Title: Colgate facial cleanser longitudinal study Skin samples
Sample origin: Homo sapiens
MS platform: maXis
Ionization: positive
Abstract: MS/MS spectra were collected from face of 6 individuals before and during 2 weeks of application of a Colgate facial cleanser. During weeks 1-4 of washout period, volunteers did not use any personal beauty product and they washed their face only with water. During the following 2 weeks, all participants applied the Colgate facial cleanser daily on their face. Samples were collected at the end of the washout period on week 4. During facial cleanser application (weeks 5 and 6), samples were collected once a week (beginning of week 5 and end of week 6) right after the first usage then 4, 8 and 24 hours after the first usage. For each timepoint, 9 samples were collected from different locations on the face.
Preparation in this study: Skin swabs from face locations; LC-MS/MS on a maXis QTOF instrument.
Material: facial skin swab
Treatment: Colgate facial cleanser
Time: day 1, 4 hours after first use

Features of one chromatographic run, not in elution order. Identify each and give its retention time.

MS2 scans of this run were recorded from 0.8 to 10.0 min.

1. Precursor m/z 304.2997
91.055	13	C7H7+
92.057	2
93.066	2
117.111	1
151.143	1
164.108	1
202.136	1
212.235	13	C14H30N+
213.234	1
215.151	1
216.111	1
239.149	2
261.112	1
304.299	100	C21H38N+ precursor
ID: Ion formula C21H38N+; adduct and structure open. Likely class: Benzene and substituted derivatives. RT 5.8 min.

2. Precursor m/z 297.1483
133.063	17
177.088	12
199.076	19	C13H11O2+
205.155	11
211.073	34	C14H11O2+
219.083	16
223.077	11
223.167	19
237.090	30	C16H13O2+
257.251	14
279.139	96	C19H19O2+
280.138	31
295.159	11
297.148	100	C19H21O3+ precursor
ID: Ion formula C19H21O3+; adduct and structure open. RT 3.3 min.
Possible structures for C19H20O3 [M+H]+ (probability): Cryptotanshinone, CC1COC2=C1C(=O)C(=O)c1c2ccc2c1CCCC2(C)C: 0.10; none of these: 0.90

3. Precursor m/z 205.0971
146.060	9	C9H8NO+
188.070	100	C11H10NO2+
189.073	12
205.096	29	C11H13N2O2+ precursor
ID: Ion formula C11H13N2O2+; adduct and structure open. Likely class: Indoles and derivatives. RT 1.3 min.

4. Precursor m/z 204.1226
86.099	12
132.099	4
158.116	100	C8H16NO2+
159.124	4
186.111	22	C9H16NO3+
187.112	4
204.122	70	C9H18NO4+ precursor
ID: Ion formula C9H18NO4+; adduct and structure open. Likely class: Carboxylic acids and derivatives. RT 2.6 min.

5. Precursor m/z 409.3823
95.087	8
109.102	7	C8H13+
123.118	6
137.132	7	C10H17+
163.151	7
177.164	6	C13H21+
189.161	7
191.178	7	C14H23+
201.164	6	C15H21+
215.182	6
259.239	7
271.244	13	C20H31+
325.291	8	C24H37+
409.383	100	C30H49+ precursor
ID: Ion formula C30H49+; adduct and structure open. RT 9.2 min.

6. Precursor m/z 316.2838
93.073	8
105.036	10
149.061	26
214.232	13
250.259	35
260.231	12
262.253	15	C18H32N+
280.180	9
280.264	100	C18H34NO+
281.265	18
298.239	25
298.275	17	C18H36NO2+
299.189	8
316.282	18	C18H38NO3+ precursor
ID: Ion formula C18H38NO3+; adduct and structure open. RT 4.8 min.

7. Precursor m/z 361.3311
89.062	35
95.098	9
97.101	14	C7H13+
99.117	9	C7H15+
111.122	7
118.079	6
133.094	9
142.174	8
151.097	100	C6H15O4+
163.073	16
211.265	9
263.133	6
299.303	8
359.229	9
ID: C21H45O4+; most likely C21H44O4 as [M+H]+. No structure assigned. RT 7.8 min.
Possible structures for C21H44O4 [M+H]+ (probability): 2-[2-(2-pentadecoxyethoxy)ethoxy]ethanol, CCCCCCCCCCCCCCCOCCOCCOCCO: 0.44; 2-[2-[2-(2-methyltetradecan-3-yloxy)ethoxy]ethoxy]ethanol, CCCCCCCCCCCC(OCCOCCOCCO)C(C)C: 0.05; none of these: 0.51

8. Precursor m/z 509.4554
97.100	8	C7H13+
121.102	11	C9H13+
135.119	7
139.114	8
153.128	7	C10H17O+
171.135	8
219.212	25	C16H27+
220.215	8
237.220	69	C16H29O+
238.221	18
255.230	100	C16H31O2+
256.237	27
427.338	7
507.325	12
ID: Ion formula C32H61O4+; adduct and structure open. RT 7.2 min.

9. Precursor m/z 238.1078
120.081	51	C8H10N+
166.086	31	C9H12NO2+
192.101	100	C11H14NO2+
193.108	10
220.097	17	C12H14NO3+
238.109	51	C12H16NO4+ precursor
ID: Ion formula C12H16NO4+; adduct and structure open. Likely class: Carboxylic acids and derivatives. RT 2.8 min.

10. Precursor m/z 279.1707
86.100	11
98.060	6	C5H8NO+
110.029	6
120.081	77	C8H10N+
121.082	22
150.019	6	C7H4NO3+
166.085	22	C9H12NO2+
173.039	8
205.089	7
213.092	7
234.152	8
241.069	6
255.042	7
279.171	100	C15H23N2O3+ precursor
ID: C15H23N2O3+; most likely C15H22N2O3 as [M+H]+. No structure assigned. Likely class: Carboxylic acids and derivatives. RT 2.6 min.

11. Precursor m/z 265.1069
173.060	39	C11H9O2+
175.076	5	C11H11O2+
176.077	4
187.147	4
189.101	5
190.061	21
203.068	12	C12H11O3+
205.086	100	C12H13O3+
206.089	5
217.091	17
223.100	8
235.092	6
265.107	4	C14H17O5+ precursor
ID: Ion formula C14H17O5+; adduct and structure open. RT 3.6 min.

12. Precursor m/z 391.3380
89.060	16
90.065	3
127.147	3	C9H19+
133.087	17
151.097	3	C6H15O4+
177.113	14
195.122	62	C8H19O5+
196.124	5
285.277	9	C18H37O2+
391.340	100	C22H47O5+ precursor
ID: C22H47O5+; most likely C22H46O5 as [M+H]+. No structure assigned. Likely class: Organooxygen compounds. RT 7.4 min.
Possible structures for C22H46O5 [M+H]+ (probability): 2-[2-[2-(2-tetradecoxyethoxy)ethoxy]ethoxy]ethanol, CCCCCCCCCCCCCCOCCOCCOCCOCCO: 0.48; none of these: 0.52

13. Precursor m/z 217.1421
83.087	15
97.103	16
125.097	10	C8H13O+
126.097	5
129.088	5
147.110	6
154.099	7
185.116	10	C10H17O3+
189.112	15	C9H17O4+
190.120	5
201.145	8
203.128	100	C10H19O4+
204.129	5
217.139	9
ID: C11H21O4+; most likely C11H20O4 as [M+H]+. No structure assigned. RT 4.9 min.
Possible structures for C11H20O4 [M+H]+ (probability): Dimethyl azelate, COC(=O)CCCCCCCC(=O)OC: 0.41; Undecanedioic acid, O=C(O)CCCCCCCCCC(=O)O: 0.06; 10-Methoxy-10-oxodecanoic acid, COC(=O)CCCCCCCCC(=O)O: 0.04; none of these: 0.49

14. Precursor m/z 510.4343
85.101	5	C6H13+
133.082	12
175.095	4	C8H15O4+
177.110	11
239.144	4
283.168	21
299.287	5
343.319	5
449.342	5
449.388	4
493.407	100	C27H57O7+
494.404	37	C26H56NO7+
495.415	11
510.431	81	C27H60NO7+ precursor
ID: Ion formula C27H60NO7+; adduct and structure open. Likely class: Organooxygen compounds. RT 7.7 min.

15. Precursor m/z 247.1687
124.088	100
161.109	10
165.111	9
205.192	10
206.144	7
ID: Ion formula C16H23O2+; adduct and structure open. RT 8.3 min.

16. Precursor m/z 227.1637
97.065	5	C6H9O+
107.090	6
109.102	32	C8H13+
123.081	10	C8H11O+
127.112	76	C8H15O+
128.118	7
133.102	12	C10H13+
137.096	8	C9H13O+
151.114	12
167.147	7
191.141	19	C13H19O+
192.149	6
209.155	56	C13H21O2+
227.164	100	C13H23O3+ precursor
ID: Ion formula C13H23O3+; adduct and structure open. RT 2.9 min.

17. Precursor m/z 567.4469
89.061	17
111.117	9	C8H15+
133.086	66	C6H13O3+
177.114	44
221.137	17	C10H21O5+
239.153	12
285.280	25	C18H37O2+
329.267	10
329.302	13	C20H41O3+
329.324	16
371.226	44	C16H35O9+
372.233	12
565.367	11
567.443	100	C30H63O9+ precursor
ID: C30H63O9+; most likely C30H62O9 as [M+H]+. No structure assigned. Likely class: Organooxygen compounds. RT 7.3 min.
Possible structures for C30H62O9 [M+H]+ (probability): CCCCCCCCCCCCCCOCCOCCOCCOCCOCCOCCOCCOCCO: 0.49; none of these: 0.51

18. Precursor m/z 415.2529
89.060	10	C4H9O2+
91.076	2	C4H11O2+
131.072	2
133.086	33	C6H13O3+
134.088	3
177.112	25	C8H17O4+
195.120	2
221.139	6	C10H21O5+
239.148	3	C10H23O6+
265.166	3	C12H25O6+
283.175	3	C12H27O7+
327.202	7	C14H31O8+
371.226	5	C16H35O9+
415.254	100	C18H39O10+ precursor
ID: Ion formula C18H39O10+; adduct and structure open. Likely class: Organooxygen compounds. Possibly formed in the source. RT 2.6 min.
